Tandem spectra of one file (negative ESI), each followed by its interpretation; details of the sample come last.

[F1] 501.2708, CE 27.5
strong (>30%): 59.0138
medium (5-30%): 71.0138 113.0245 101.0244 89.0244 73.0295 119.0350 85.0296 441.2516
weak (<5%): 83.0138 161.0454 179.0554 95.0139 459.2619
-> Level 4: C25H41O10-.
Peak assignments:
- 59.0138 C2H3O2-
- 71.0138 C3H3O2-
- 73.0295 C3H5O2-
- 83.0138 C4H3O2-
- 85.0296 C4H5O2-
- 89.0244 C3H5O3-
- 101.0244 C4H5O3-
- 113.0245 C5H5O3-
- 119.0350 C4H7O4-
- 161.0454 C6H9O5-
- 441.2516 C23H37O8- (loss of C2H4O2)

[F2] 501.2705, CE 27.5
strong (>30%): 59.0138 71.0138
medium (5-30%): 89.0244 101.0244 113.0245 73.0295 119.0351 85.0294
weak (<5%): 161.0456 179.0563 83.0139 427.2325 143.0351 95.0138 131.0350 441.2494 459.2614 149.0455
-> Formula C25H42O10 ([M-H]-), rings plus double bonds: 5. No structure assigned.
Peak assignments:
- 59.0138 C2H3O2-
- 71.0138 C3H3O2-
- 73.0295 C3H5O2-
- 83.0139 C4H3O2-
- 85.0294 C4H5O2-
- 89.0244 C3H5O3-
- 101.0244 C4H5O3-
- 113.0245 C5H5O3-
- 119.0351 C4H7O4-
- 161.0456 C6H9O5-
- 179.0563 C6H11O6-

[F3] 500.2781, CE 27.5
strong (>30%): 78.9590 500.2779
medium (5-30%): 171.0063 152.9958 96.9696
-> C25H43NO7P-; most likely C25H44NO7P as [M-H]-. No structure assigned. Estimated probability 0.98.
Structure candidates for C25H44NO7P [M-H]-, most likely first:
- GP-NAE 20:4, CCCCCC=CCC=CCC=CCC=CCCCC(=O)NCCOP(=O)(O)OCC(O)CO, p=46%
- CCCCCC=CCC=CCC=CCC=CCCCC(=O)C(CN)OP(=O)(O)OCC(O)CO, p=10%
- something else, p=44%
Peak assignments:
- 78.9590 O3P-
- 96.9696 H2O4P-
- 152.9958 C3H6O5P-
- 171.0063 C3H8O6P-
- 500.2779 C25H43NO7P- precursor

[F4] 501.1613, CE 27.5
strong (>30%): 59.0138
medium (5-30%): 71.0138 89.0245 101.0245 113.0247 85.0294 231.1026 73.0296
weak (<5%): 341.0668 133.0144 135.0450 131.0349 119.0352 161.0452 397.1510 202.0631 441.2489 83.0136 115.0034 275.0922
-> The ion is C22H29O13-. Estimated probability 1.00.
Peak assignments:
- 59.0138 C2H3O2-
- 71.0138 C3H3O2-
- 73.0296 C3H5O2-
- 85.0294 C4H5O2-
- 89.0245 C3H5O3-
- 101.0245 C4H5O3-
- 113.0247 C5H5O3-
- 231.1026 C14H15O3-

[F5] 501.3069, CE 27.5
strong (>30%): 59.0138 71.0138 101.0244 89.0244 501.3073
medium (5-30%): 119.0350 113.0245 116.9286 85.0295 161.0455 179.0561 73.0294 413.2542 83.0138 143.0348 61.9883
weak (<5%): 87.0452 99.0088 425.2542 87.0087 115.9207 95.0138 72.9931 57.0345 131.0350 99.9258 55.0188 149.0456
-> C26H45O9-; most likely C26H46O9 as [M-H]-. No structure assigned. Estimated probability 0.97.
Peak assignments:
- 59.0138 C2H3O2-
- 71.0138 C3H3O2-
- 73.0294 C3H5O2-
- 83.0138 C4H3O2-
- 85.0295 C4H5O2-
- 87.0087 C3H3O3-
- 87.0452 C4H7O2-
- 89.0244 C3H5O3-
- 95.0138 C5H3O2-
- 99.0088 C4H3O3-
- 101.0244 C4H5O3-
- 113.0245 C5H5O3-
- 119.0350 C4H7O4-
- 143.0348 C6H7O4-
- 161.0455 C6H9O5-
- 179.0561 C6H11O6-
- 425.2542 C23H37O7- (loss of C3H8O2)
- 501.3073 C26H45O9- precursor

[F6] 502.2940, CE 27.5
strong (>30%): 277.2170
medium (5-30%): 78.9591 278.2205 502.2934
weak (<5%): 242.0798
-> C25H45NO7P-; most likely C25H46NO7P as [M-H]-. No structure assigned. Estimated probability 0.99.
Structure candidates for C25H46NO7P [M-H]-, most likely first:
- CCC=CCC=CCC=CCCCCCCCC(=O)OCC(O)COP(=O)(O)OCCN(C)C, p=43%
- something else, p=57%
Peak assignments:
- 78.9591 O3P-
- 277.2170 C18H29O2-
- 502.2934 C25H45NO7P- precursor

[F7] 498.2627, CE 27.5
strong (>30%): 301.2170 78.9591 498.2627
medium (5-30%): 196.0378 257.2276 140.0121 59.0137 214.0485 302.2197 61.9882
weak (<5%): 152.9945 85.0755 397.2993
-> lysophosphatidylethanolamine; LPE 20:5; C25H42NO7P; [M-H]-.
Peak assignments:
- 59.0137 C2H3O2-
- 78.9591 O3P-
- 140.0121 C2H7NO4P-
- 196.0378 C5H11NO5P-
- 214.0485 C5H13NO6P-
- 257.2276 C19H29-
- 301.2170 C20H29O2-
- 498.2627 C25H41NO7P- precursor

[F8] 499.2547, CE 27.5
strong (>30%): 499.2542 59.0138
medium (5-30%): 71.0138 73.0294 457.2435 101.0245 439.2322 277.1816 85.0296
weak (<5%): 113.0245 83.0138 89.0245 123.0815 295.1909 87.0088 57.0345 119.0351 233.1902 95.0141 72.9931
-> The ion is C25H39O10-. Estimated probability 0.98.
Peak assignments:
- 59.0138 C2H3O2-
- 71.0138 C3H3O2-
- 73.0294 C3H5O2-
- 83.0138 C4H3O2-
- 85.0296 C4H5O2-
- 89.0245 C3H5O3-
- 101.0245 C4H5O3-
- 113.0245 C5H5O3-
- 123.0815 C8H11O-
- 277.1816 C17H25O3-
- 499.2542 C25H39O10- precursor

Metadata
Species named by the depositors: Adiantum capillus-veneris
Mass spectrometer: Q Exactive
Title: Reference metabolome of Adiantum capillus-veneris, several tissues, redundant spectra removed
